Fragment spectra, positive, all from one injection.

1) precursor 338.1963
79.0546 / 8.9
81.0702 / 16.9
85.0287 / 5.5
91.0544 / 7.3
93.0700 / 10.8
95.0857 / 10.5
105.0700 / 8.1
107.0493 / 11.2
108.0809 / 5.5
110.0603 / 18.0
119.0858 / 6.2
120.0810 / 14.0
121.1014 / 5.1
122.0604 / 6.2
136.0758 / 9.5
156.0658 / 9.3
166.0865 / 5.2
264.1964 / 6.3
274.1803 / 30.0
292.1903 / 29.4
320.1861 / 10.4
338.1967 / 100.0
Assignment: Composition C18H28NO5+; not identified further. (p = 1.00). Eluted at 8.8 min.
Annotated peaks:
  m/z 338.1967 C18H28NO5+ precursor
  m/z 320.1861 C18H26NO4+
  m/z 292.1903 C17H26NO3+
  m/z 274.1803 C17H24NO2+
  m/z 264.1964 C16H26NO2+
  m/z 166.0865 C9H12NO2+
  m/z 156.0658 C7H10NO3+
  m/z 136.0758 C8H10NO+
  m/z 122.0604 C7H8NO+
  m/z 121.1014 C9H13+
  m/z 120.0810 C8H10N+
  m/z 119.0858 C9H11+
  m/z 110.0603 C6H8NO+
  m/z 108.0809 C7H10N+
  m/z 107.0493 C7H7O+
  m/z 105.0700 C8H9+
  m/z 95.0857 C7H11+
  m/z 93.0700 C7H9+
  m/z 91.0544 C7H7+
  m/z 85.0287 C4H5O2+
  m/z 81.0702 C6H9+
  m/z 79.0546 C6H7+

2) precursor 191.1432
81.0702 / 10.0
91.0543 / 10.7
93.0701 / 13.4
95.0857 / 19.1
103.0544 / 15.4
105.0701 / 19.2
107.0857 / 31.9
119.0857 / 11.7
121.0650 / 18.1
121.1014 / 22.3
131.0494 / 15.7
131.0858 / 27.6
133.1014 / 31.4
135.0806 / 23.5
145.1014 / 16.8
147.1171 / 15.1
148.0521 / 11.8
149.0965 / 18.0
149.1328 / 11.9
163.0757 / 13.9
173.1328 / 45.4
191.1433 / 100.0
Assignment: Composition C13H19O+; not identified further. (p = 1.00). Eluted at 8.8 min.
Annotated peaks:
  m/z 191.1433 C13H19O+ precursor
  m/z 173.1328 C13H17+
  m/z 149.1328 C11H17+
  m/z 149.0965 C10H13O+
  m/z 147.1171 C11H15+
  m/z 145.1014 C11H13+
  m/z 135.0806 C9H11O+
  m/z 133.1014 C10H13+
  m/z 131.0858 C10H11+
  m/z 121.1014 C9H13+
  m/z 121.0650 C8H9O+
  m/z 119.0857 C9H11+
  m/z 107.0857 C8H11+
  m/z 105.0701 C8H9+
  m/z 103.0544 C8H7+
  m/z 95.0857 C7H11+
  m/z 93.0701 C7H9+
  m/z 91.0543 C7H7+
  m/z 81.0702 C6H9+

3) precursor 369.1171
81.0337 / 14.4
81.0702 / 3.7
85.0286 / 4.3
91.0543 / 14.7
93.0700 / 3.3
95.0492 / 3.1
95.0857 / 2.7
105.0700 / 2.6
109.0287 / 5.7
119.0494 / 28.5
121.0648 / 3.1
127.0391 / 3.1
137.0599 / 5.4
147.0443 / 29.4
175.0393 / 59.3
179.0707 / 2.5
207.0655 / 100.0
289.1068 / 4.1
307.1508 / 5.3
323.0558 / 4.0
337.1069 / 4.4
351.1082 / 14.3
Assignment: Composition C17H21O9+; not identified further. Likely class: Cinnamic acids and derivatives. (p = 1.00). Eluted at 8.9 min.
Annotated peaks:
  m/z 351.1082 C17H19O8+
  m/z 289.1068 C16H17O5+
  m/z 207.0655 C11H11O4+
  m/z 175.0393 C10H7O3+
  m/z 147.0443 C9H7O2+
  m/z 137.0599 C8H9O2+
  m/z 119.0494 C8H7O+
  m/z 109.0287 C6H5O2+
  m/z 91.0543 C7H7+
  m/z 85.0286 C4H5O2+
  m/z 81.0337 C5H5O+

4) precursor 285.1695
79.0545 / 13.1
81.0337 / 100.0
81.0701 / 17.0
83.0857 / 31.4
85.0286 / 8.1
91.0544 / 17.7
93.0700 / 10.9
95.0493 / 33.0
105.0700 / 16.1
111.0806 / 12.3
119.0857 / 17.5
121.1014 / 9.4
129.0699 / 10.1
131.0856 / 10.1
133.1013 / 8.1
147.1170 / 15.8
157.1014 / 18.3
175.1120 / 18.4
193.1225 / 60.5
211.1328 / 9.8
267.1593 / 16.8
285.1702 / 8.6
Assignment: Composition C15H25O5+; not identified further. (p = 1.00). Eluted at 8.9 min.
Annotated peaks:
  m/z 285.1702 C15H25O5+ precursor
  m/z 267.1593 C15H23O4+
  m/z 211.1328 C12H19O3+
  m/z 193.1225 C12H17O2+
  m/z 175.1120 C12H15O+
  m/z 157.1014 C12H13+
  m/z 147.1170 C11H15+
  m/z 133.1013 C10H13+
  m/z 131.0856 C10H11+
  m/z 129.0699 C10H9+
  m/z 121.1014 C9H13+
  m/z 119.0857 C9H11+
  m/z 111.0806 C7H11O+
  m/z 105.0700 C8H9+
  m/z 95.0493 C6H7O+
  m/z 93.0700 C7H9+
  m/z 91.0544 C7H7+
  m/z 85.0286 C4H5O2+
  m/z 83.0857 C6H11+
  m/z 81.0701 C6H9+
  m/z 81.0337 C5H5O+
  m/z 79.0545 C6H7+

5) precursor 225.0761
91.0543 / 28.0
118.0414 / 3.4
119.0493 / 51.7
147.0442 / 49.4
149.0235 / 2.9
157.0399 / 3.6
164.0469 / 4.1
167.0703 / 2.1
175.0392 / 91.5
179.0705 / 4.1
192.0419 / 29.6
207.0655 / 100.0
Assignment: Level 2: Sinapic acid | C11H12O5 | [M+H]+ | O(C)c1cc(C=CC(=O)O)cc(OC)c1O. Eluted at 8.9 min.
Annotated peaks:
  m/z 207.0655 C11H11O4+
  m/z 192.0419 C10H8O4+•
  m/z 179.0705 C10H11O3+
  m/z 175.0392 C10H7O3+
  m/z 149.0235 C8H5O3+
  m/z 147.0442 C9H7O2+ coumaroyl acylium
  m/z 119.0493 C8H7O+
  m/z 91.0543 C7H7+ benzyl/tropylium

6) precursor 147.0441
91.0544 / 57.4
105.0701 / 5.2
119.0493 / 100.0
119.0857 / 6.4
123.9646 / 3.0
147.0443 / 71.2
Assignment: Composition C9H7O2+; not identified further. May be an in-source fragment. (p = 1.00). Eluted at 8.9 min.
Annotated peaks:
  m/z 147.0443 C9H7O2+ precursor
  m/z 119.0493 C8H7O+
  m/z 91.0544 C7H7+

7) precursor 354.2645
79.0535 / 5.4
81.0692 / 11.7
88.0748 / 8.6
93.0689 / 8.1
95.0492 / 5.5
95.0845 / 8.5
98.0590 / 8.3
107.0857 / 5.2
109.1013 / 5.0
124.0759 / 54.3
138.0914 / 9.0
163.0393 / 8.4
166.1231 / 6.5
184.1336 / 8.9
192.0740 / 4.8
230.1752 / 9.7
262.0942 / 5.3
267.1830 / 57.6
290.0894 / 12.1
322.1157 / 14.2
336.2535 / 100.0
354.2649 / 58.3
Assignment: Composition C20H36NO4+; not identified further. (p = 1.00). Eluted at 8.9 min.
Annotated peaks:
  m/z 354.2649 C20H36NO4+ precursor
  m/z 336.2535 C20H34NO3+
  m/z 267.1830 C15H25NO3+•
  m/z 230.1752 C12H24NO3+
  m/z 184.1336 C10H18NO2+
  m/z 166.1231 C10H16NO+
  m/z 163.0393 C9H7O3+
  m/z 138.0914 C8H12NO+
  m/z 124.0759 C7H10NO+
  m/z 109.1013 C8H13+
  m/z 107.0857 C8H11+
  m/z 95.0492 C6H7O+
  m/z 88.0748 C4H10NO+
  m/z 81.0692 C6H9+
  m/z 79.0535 C6H7+

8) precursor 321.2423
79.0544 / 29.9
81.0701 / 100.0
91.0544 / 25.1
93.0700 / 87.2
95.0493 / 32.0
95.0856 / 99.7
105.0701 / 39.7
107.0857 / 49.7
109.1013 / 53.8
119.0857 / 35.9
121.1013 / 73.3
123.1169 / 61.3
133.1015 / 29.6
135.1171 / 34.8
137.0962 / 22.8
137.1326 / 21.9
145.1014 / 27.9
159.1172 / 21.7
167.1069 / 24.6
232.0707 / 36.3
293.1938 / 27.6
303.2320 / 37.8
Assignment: Composition C20H33O3+; not identified further. (p = 1.00). Eluted at 9.0 min.
Annotated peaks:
  m/z 303.2320 C20H31O2+
  m/z 167.1069 C10H15O2+
  m/z 159.1172 C12H15+
  m/z 145.1014 C11H13+
  m/z 137.1326 C10H17+
  m/z 137.0962 C9H13O+
  m/z 135.1171 C10H15+
  m/z 133.1015 C10H13+
  m/z 123.1169 C9H15+
  m/z 121.1013 C9H13+
  m/z 119.0857 C9H11+
  m/z 109.1013 C8H13+
  m/z 107.0857 C8H11+
  m/z 105.0701 C8H9+
  m/z 95.0856 C7H11+
  m/z 95.0493 C6H7O+
  m/z 93.0700 C7H9+
  m/z 91.0544 C7H7+
  m/z 81.0701 C6H9+
  m/z 79.0544 C6H7+

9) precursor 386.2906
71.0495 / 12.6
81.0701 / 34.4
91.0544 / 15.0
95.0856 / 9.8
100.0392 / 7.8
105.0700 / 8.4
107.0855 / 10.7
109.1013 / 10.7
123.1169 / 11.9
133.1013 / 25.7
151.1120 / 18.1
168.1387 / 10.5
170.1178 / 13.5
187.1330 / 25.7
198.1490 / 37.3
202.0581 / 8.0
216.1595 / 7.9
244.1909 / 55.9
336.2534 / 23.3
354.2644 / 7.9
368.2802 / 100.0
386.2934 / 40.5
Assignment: Likely formula C21H39NO5 ([M+H]+, ion C21H40NO5+). (p = 0.82). Eluted at 9.0 min.
Annotated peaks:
  m/z 386.2934 C21H40NO5+ precursor
  m/z 368.2802 C21H38NO4+
  m/z 354.2644 C20H36NO4+
  m/z 336.2534 C20H34NO3+
  m/z 244.1909 C13H26NO3+
  m/z 216.1595 C11H22NO3+
  m/z 198.1490 C11H20NO2+
  m/z 187.1330 C10H19O3+
  m/z 170.1178 C9H16NO2+
  m/z 168.1387 C10H18NO+
  m/z 151.1120 C10H15O+
  m/z 133.1013 C10H13+
  m/z 123.1169 C9H15+
  m/z 109.1013 C8H13+
  m/z 107.0855 C8H11+
  m/z 105.0700 C8H9+
  m/z 100.0392 C4H6NO2+
  m/z 95.0856 C7H11+
  m/z 91.0544 C7H7+
  m/z 81.0701 C6H9+
  m/z 71.0495 C4H7O+

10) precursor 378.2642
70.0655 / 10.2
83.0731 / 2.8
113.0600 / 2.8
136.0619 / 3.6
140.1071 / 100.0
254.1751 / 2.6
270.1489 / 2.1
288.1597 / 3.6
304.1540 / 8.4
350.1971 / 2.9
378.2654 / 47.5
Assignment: Composition C22H36NO4+; not identified further. (p = 0.99). Eluted at 9.0 min.
Annotated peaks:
  m/z 378.2654 C22H36NO4+ precursor
  m/z 140.1071 C8H14NO+
  m/z 70.0655 C4H8N+

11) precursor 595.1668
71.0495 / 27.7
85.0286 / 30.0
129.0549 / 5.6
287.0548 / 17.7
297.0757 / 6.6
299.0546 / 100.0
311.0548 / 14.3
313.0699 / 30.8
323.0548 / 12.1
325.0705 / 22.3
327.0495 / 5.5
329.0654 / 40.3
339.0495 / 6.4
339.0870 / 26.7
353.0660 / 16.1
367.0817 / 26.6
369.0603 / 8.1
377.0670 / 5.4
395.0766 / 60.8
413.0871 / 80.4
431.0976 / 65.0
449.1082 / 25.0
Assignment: Composition C27H31O15+; not identified further. Likely class: Flavonoids. (p = 1.00). Eluted at 9.0 min.
Annotated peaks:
  m/z 449.1082 C21H21O11+
  m/z 431.0976 C21H19O10+
  m/z 413.0871 C21H17O9+
  m/z 369.0603 C19H13O8+
  m/z 367.0817 C20H15O7+
  m/z 353.0660 C19H13O7+
  m/z 339.0870 C19H15O6+
  m/z 339.0495 C18H11O7+
  m/z 329.0654 C17H13O7+
  m/z 327.0495 C17H11O7+
  m/z 325.0705 C18H13O6+
  m/z 323.0548 C18H11O6+
  m/z 313.0699 C17H13O6+
  m/z 311.0548 C17H11O6+
  m/z 299.0546 C16H11O6+
  m/z 297.0757 C17H13O5+
  m/z 287.0548 C15H11O6+
  m/z 129.0549 C6H9O3+
  m/z 85.0286 C4H5O2+
  m/z 71.0495 C4H7O+

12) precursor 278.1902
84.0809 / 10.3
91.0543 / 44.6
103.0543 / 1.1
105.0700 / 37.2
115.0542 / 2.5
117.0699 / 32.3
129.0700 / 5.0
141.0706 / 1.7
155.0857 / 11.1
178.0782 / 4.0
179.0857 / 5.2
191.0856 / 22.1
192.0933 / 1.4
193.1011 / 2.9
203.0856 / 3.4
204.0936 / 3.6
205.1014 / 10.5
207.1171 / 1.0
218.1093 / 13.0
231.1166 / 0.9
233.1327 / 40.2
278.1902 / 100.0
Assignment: Level 2: Amitriptyline | C20H23N | [M+H]+ | CN(C)CCC=C1c2ccccc2CCc2ccccc21 Isomers are not excluded. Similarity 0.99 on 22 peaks. Eluted at 9.0 min.
Annotated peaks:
  m/z 278.1902 C20H24N+ precursor
  m/z 233.1327 C18H17+
  m/z 218.1093 C17H14+•
  m/z 207.1171 C16H15+ (piece *C=C1c2ccccc2CCc2ccccc21)
  m/z 205.1014 C16H13+ (piece *C=C1c2ccccc2CCc2ccccc21)
  m/z 193.1011 C15H13+
  m/z 191.0856 C15H11+
  m/z 179.0857 C14H11+
  m/z 155.0857 C12H11+
  m/z 141.0706 C11H9+
  m/z 129.0700 C10H9+
  m/z 117.0699 C9H9+
  m/z 115.0542 C9H7+
  m/z 105.0700 C8H9+
  m/z 103.0543 C8H7+
  m/z 91.0543 C7H7+ benzyl/tropylium
  m/z 84.0809 C5H10N+

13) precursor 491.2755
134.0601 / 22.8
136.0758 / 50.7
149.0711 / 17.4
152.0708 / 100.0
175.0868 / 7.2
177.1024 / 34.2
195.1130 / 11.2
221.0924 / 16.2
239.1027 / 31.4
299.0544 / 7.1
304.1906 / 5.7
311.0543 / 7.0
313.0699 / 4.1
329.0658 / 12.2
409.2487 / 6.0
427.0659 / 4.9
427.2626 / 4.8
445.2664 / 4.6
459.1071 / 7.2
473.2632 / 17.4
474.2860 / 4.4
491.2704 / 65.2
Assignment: No annotation. Eluted at 9.0 min.

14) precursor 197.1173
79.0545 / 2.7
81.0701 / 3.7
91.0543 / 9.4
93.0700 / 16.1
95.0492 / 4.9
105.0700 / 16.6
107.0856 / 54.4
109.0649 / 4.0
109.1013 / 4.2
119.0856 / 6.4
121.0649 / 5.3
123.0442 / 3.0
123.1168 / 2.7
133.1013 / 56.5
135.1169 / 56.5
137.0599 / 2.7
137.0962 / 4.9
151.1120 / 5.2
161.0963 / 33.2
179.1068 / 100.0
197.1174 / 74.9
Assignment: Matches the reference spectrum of Loliolide. Formula C11H16O3, ion [M+H]+, structure C12=CC(=O)OC1(C)CC(O)CC2(C)C. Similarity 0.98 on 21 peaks. Eluted at 9.1 min.
Annotated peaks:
  m/z 197.1174 C11H17O3+ precursor
  m/z 179.1068 C11H15O2+
  m/z 161.0963 C11H13O+
  m/z 151.1120 C10H15O+
  m/z 137.0962 C9H13O+
  m/z 137.0599 C8H9O2+
  m/z 135.1169 C10H15+
  m/z 133.1013 C10H13+
  m/z 123.1168 C9H15+
  m/z 123.0442 C7H7O2+
  m/z 121.0649 C8H9O+
  m/z 119.0856 C9H11+
  m/z 109.1013 C8H13+
  m/z 109.0649 C7H9O+
  m/z 107.0856 C8H11+
  m/z 105.0700 C8H9+
  m/z 95.0492 C6H7O+
  m/z 93.0700 C7H9+
  m/z 91.0543 C7H7+
  m/z 81.0701 C6H9+
  m/z 79.0545 C6H7+

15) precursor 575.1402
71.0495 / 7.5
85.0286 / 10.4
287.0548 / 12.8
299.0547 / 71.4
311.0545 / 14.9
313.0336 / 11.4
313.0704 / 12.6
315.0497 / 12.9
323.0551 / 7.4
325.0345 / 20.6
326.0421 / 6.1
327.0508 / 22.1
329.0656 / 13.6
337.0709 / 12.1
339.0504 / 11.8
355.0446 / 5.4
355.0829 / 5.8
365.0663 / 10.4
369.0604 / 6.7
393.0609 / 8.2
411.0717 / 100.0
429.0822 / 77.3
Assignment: Likely formula C27H26O14 ([M+H]+, ion C27H27O14+). Likely class: Flavonoids. (p = 0.98). Eluted at 9.1 min.
Annotated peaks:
  m/z 429.0822 C21H17O10+
  m/z 411.0717 C21H15O9+
  m/z 393.0609 C21H13O8+
  m/z 369.0604 C19H13O8+
  m/z 365.0663 C20H13O7+
  m/z 355.0829 C19H15O7+
  m/z 355.0446 C18H11O8+
  m/z 339.0504 C18H11O7+
  m/z 337.0709 C19H13O6+
  m/z 329.0656 C17H13O7+
  m/z 327.0508 C17H11O7+
  m/z 325.0345 C17H9O7+
  m/z 323.0551 C18H11O6+
  m/z 315.0497 C16H11O7+
  m/z 313.0704 C17H13O6+
  m/z 313.0336 C16H9O7+
  m/z 311.0545 C17H11O6+
  m/z 299.0547 C16H11O6+
  m/z 287.0548 C15H11O6+
  m/z 85.0286 C4H5O2+
  m/z 71.0495 C4H7O+

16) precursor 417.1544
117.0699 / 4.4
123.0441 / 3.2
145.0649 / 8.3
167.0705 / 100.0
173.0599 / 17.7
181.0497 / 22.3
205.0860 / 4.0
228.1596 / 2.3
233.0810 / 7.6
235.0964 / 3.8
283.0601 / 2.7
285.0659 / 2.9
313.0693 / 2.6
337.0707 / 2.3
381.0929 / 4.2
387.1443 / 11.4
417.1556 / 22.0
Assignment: Composition C22H25O8+; not identified further. Likely class: Furanoid lignans. (p = 0.99). Eluted at 9.1 min.
Annotated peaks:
  m/z 417.1556 C22H25O8+ precursor
  m/z 387.1443 C21H23O7+
  m/z 233.0810 C13H13O4+
  m/z 205.0860 C12H13O3+
  m/z 181.0497 C9H9O4+
  m/z 173.0599 C11H9O2+
  m/z 167.0705 C9H11O3+
  m/z 145.0649 C10H9O+
  m/z 117.0699 C9H9+
Possible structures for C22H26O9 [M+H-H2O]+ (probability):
  Ciwujiatone, COc1cc(C(=O)C2COC(c3cc(OC)c(O)c(OC)c3)C2CO)cc(OC)c1O: 0.22
  not listed: 0.78

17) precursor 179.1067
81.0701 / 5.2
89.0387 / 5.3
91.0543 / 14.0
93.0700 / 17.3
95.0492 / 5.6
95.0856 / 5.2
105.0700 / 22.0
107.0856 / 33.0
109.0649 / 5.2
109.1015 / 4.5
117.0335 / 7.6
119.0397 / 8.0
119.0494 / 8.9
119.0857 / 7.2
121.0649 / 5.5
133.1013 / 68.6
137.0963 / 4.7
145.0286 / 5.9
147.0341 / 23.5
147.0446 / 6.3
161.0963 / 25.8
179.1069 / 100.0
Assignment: Composition C11H15O2+; not identified further. (p = 1.00). Eluted at 9.1 min.
Annotated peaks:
  m/z 179.1069 C11H15O2+ precursor
  m/z 161.0963 C11H13O+
  m/z 137.0963 C9H13O+
  m/z 133.1013 C10H13+
  m/z 121.0649 C8H9O+
  m/z 119.0857 C9H11+
  m/z 119.0494 C8H7O+
  m/z 117.0335 C8H5O+
  m/z 109.1015 C8H13+
  m/z 109.0649 C7H9O+
  m/z 107.0856 C8H11+
  m/z 105.0700 C8H9+
  m/z 95.0856 C7H11+
  m/z 95.0492 C6H7O+
  m/z 93.0700 C7H9+
  m/z 91.0543 C7H7+
  m/z 89.0387 C7H5+
  m/z 81.0701 C6H9+

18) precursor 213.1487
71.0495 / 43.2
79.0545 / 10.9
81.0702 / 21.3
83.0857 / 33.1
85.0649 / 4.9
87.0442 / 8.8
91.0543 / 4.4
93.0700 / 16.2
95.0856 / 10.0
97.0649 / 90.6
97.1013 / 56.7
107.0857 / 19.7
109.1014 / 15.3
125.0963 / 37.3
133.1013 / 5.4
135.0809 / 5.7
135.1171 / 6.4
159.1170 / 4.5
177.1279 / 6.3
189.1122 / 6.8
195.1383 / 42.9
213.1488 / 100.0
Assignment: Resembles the [M+H-2H2O]+ spectrum of 12-Hydroxy lauric acid (O=C(O)CCCCCCCCCCCO, m/z 181.1587); the precursor differs by +O2. That gives C12H21O3+. Treat the relationship as a lead only. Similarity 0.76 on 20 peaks. Eluted at 9.2 min.
Annotated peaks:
  m/z 213.1488 C12H21O3+ precursor
  m/z 195.1383 C12H19O2+
  m/z 135.1171 C10H15+
  m/z 125.0963 C8H13O+
  m/z 109.1014 C8H13+
  m/z 107.0857 C8H11+
  m/z 97.1013 C7H13+
  m/z 97.0649 C6H9O+
  m/z 95.0856 C7H11+
  m/z 93.0700 C7H9+
  m/z 91.0543 C7H7+
  m/z 87.0442 C4H7O2+
  m/z 85.0649 C5H9O+
  m/z 83.0857 C6H11+
  m/z 81.0702 C6H9+
  m/z 79.0545 C6H7+
  m/z 71.0495 C4H7O+

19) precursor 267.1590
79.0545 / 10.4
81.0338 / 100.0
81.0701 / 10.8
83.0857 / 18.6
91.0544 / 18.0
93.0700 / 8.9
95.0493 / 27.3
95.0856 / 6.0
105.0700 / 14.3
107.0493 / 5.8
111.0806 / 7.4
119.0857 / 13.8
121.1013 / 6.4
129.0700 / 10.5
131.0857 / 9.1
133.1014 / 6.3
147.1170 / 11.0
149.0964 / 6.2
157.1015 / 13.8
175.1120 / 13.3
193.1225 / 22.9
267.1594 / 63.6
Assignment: Composition C15H23O4+; not identified further. (p = 0.99). Eluted at 9.2 min.
Annotated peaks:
  m/z 267.1594 C15H23O4+ precursor
  m/z 193.1225 C12H17O2+
  m/z 175.1120 C12H15O+
  m/z 157.1015 C12H13+
  m/z 149.0964 C10H13O+
  m/z 147.1170 C11H15+
  m/z 133.1014 C10H13+
  m/z 131.0857 C10H11+
  m/z 129.0700 C10H9+
  m/z 121.1013 C9H13+
  m/z 119.0857 C9H11+
  m/z 111.0806 C7H11O+
  m/z 107.0493 C7H7O+
  m/z 105.0700 C8H9+
  m/z 95.0856 C7H11+
  m/z 95.0493 C6H7O+
  m/z 93.0700 C7H9+
  m/z 91.0544 C7H7+
  m/z 83.0857 C6H11+
  m/z 81.0701 C6H9+
  m/z 81.0338 C5H5O+
  m/z 79.0545 C6H7+

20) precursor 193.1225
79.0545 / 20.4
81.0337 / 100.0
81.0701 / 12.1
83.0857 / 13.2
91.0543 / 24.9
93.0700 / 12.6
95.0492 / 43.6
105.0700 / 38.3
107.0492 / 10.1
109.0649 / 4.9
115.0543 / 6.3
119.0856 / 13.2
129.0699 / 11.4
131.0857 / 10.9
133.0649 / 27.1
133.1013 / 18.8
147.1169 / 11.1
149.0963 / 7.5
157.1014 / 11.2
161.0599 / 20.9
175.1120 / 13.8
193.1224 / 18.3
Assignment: Composition C12H17O2+; not identified further. May be an in-source fragment. (p = 1.00). Eluted at 9.3 min.
Annotated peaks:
  m/z 193.1224 C12H17O2+ precursor
  m/z 175.1120 C12H15O+
  m/z 157.1014 C12H13+
  m/z 149.0963 C10H13O+
  m/z 147.1169 C11H15+
  m/z 133.1013 C10H13+
  m/z 133.0649 C9H9O+
  m/z 131.0857 C10H11+
  m/z 129.0699 C10H9+
  m/z 119.0856 C9H11+
  m/z 115.0543 C9H7+
  m/z 109.0649 C7H9O+
  m/z 107.0492 C7H7O+
  m/z 105.0700 C8H9+
  m/z 95.0492 C6H7O+
  m/z 93.0700 C7H9+
  m/z 91.0543 C7H7+
  m/z 83.0857 C6H11+
  m/z 81.0701 C6H9+
  m/z 81.0337 C5H5O+
  m/z 79.0545 C6H7+

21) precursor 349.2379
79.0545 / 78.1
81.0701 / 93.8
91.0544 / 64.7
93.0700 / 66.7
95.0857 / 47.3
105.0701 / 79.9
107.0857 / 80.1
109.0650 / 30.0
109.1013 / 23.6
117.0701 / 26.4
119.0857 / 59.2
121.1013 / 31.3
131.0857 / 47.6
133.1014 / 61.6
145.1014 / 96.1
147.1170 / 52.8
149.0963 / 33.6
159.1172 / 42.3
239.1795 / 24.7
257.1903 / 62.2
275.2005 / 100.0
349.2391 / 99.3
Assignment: Composition C21H33O4+; not identified further. (p = 1.00). Eluted at 9.3 min.
Annotated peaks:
  m/z 349.2391 C21H33O4+ precursor
  m/z 275.2005 C18H27O2+
  m/z 257.1903 C18H25O+
  m/z 239.1795 C18H23+
  m/z 159.1172 C12H15+
  m/z 149.0963 C10H13O+
  m/z 147.1170 C11H15+
  m/z 145.1014 C11H13+
  m/z 133.1014 C10H13+
  m/z 131.0857 C10H11+
  m/z 121.1013 C9H13+
  m/z 119.0857 C9H11+
  m/z 117.0701 C9H9+
  m/z 109.1013 C8H13+
  m/z 109.0650 C7H9O+
  m/z 107.0857 C8H11+
  m/z 105.0701 C8H9+
  m/z 95.0857 C7H11+
  m/z 93.0700 C7H9+
  m/z 91.0544 C7H7+
  m/z 81.0701 C6H9+
  m/z 79.0545 C6H7+
Possible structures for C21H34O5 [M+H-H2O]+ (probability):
  CCC=CCC1C(=O)C=CC1CCCCCCCC(=O)OCC(O)CO: 0.38
  not listed: 0.62

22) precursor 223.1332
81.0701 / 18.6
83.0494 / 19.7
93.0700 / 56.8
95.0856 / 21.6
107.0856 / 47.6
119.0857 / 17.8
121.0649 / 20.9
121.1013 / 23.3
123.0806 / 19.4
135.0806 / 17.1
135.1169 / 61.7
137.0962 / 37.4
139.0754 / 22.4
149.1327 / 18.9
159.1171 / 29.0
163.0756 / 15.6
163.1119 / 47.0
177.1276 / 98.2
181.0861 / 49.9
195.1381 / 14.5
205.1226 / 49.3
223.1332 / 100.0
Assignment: Composition C13H19O3+; not identified further. (p = 1.00). Eluted at 9.3 min.
Annotated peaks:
  m/z 223.1332 C13H19O3+ precursor
  m/z 205.1226 C13H17O2+
  m/z 195.1381 C12H19O2+
  m/z 181.0861 C10H13O3+
  m/z 177.1276 C12H17O+
  m/z 163.1119 C11H15O+
  m/z 163.0756 C10H11O2+
  m/z 159.1171 C12H15+
  m/z 149.1327 C11H17+
  m/z 139.0754 C8H11O2+
  m/z 137.0962 C9H13O+
  m/z 135.1169 C10H15+
  m/z 135.0806 C9H11O+
  m/z 123.0806 C8H11O+
  m/z 121.1013 C9H13+
  m/z 121.0649 C8H9O+
  m/z 119.0857 C9H11+
  m/z 107.0856 C8H11+
  m/z 95.0856 C7H11+
  m/z 93.0700 C7H9+
  m/z 83.0494 C5H7O+
  m/z 81.0701 C6H9+

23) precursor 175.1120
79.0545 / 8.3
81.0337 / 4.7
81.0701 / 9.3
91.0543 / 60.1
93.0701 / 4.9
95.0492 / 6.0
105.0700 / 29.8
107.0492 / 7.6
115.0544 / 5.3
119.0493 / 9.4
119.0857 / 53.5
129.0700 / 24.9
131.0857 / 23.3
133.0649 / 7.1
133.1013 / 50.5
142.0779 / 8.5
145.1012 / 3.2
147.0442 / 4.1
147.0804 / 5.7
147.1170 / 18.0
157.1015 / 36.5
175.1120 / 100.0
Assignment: Composition C12H15O+; not identified further. May be an in-source fragment. (p = 1.00). Eluted at 9.3 min.
Annotated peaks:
  m/z 175.1120 C12H15O+ precursor
  m/z 157.1015 C12H13+
  m/z 147.1170 C11H15+
  m/z 147.0804 C10H11O+
  m/z 145.1012 C11H13+
  m/z 142.0779 C11H10+•
  m/z 133.1013 C10H13+
  m/z 133.0649 C9H9O+
  m/z 131.0857 C10H11+
  m/z 129.0700 C10H9+
  m/z 119.0857 C9H11+
  m/z 119.0493 C8H7O+
  m/z 115.0544 C9H7+
  m/z 107.0492 C7H7O+
  m/z 105.0700 C8H9+
  m/z 95.0492 C6H7O+
  m/z 93.0701 C7H9+
  m/z 91.0543 C7H7+
  m/z 81.0701 C6H9+
  m/z 81.0337 C5H5O+
  m/z 79.0545 C6H7+

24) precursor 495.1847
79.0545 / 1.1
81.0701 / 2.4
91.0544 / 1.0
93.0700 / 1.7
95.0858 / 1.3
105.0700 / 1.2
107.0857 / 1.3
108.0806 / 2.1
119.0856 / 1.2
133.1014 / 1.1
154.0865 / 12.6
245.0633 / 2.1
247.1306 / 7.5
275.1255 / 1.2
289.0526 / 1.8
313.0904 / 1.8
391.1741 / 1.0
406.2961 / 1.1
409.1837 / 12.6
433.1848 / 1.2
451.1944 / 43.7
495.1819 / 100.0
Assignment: Likely formula C22H32O11 ([M+Na]+, ion C22H32NaO11+). (p = 0.91). Eluted at 9.3 min.
Annotated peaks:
  m/z 495.1819 C22H32NaO11+ precursor
  m/z 451.1944 C21H32NaO9+
  m/z 409.1837 C19H30NaO8+
  m/z 313.0904 C12H18NaO8+
  m/z 289.0526 C9H14NaO9+
  m/z 247.1306 C13H20NaO3+
  m/z 245.0633 C8H14NaO7+
  m/z 81.0701 C6H9+

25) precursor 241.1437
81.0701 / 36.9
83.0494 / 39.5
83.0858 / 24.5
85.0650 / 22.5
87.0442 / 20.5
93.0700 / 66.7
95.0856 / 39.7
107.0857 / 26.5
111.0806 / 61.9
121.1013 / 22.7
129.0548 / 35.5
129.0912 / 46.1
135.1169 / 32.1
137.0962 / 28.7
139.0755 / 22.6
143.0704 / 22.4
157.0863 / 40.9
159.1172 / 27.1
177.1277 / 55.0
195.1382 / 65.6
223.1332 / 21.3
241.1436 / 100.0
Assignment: Likely formula C13H20O4 ([M+H]+, ion C13H21O4+). (p = 0.88). Eluted at 9.3 min.
Annotated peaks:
  m/z 241.1436 C13H21O4+ precursor
  m/z 223.1332 C13H19O3+
  m/z 195.1382 C12H19O2+
  m/z 177.1277 C12H17O+
  m/z 159.1172 C12H15+
  m/z 157.0863 C8H13O3+
  m/z 143.0704 C7H11O3+
  m/z 139.0755 C8H11O2+
  m/z 137.0962 C9H13O+
  m/z 135.1169 C10H15+
  m/z 129.0912 C7H13O2+
  m/z 129.0548 C6H9O3+
  m/z 121.1013 C9H13+
  m/z 111.0806 C7H11O+
  m/z 107.0857 C8H11+
  m/z 95.0856 C7H11+
  m/z 93.0700 C7H9+
  m/z 87.0442 C4H7O2+
  m/z 85.0650 C5H9O+
  m/z 83.0858 C6H11+
  m/z 83.0494 C5H7O+
  m/z 81.0701 C6H9+

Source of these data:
Species named by the depositors: Solanum lycopersicum
Acquired on: Q Exactive
Preparation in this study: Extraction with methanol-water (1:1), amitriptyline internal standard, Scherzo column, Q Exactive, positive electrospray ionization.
This injection: method: Scherzo column, positive ESI, Q Exactive; material: soil; extract: methanol-water (1:1)
Title: Tomato Endophyte Positive Mode
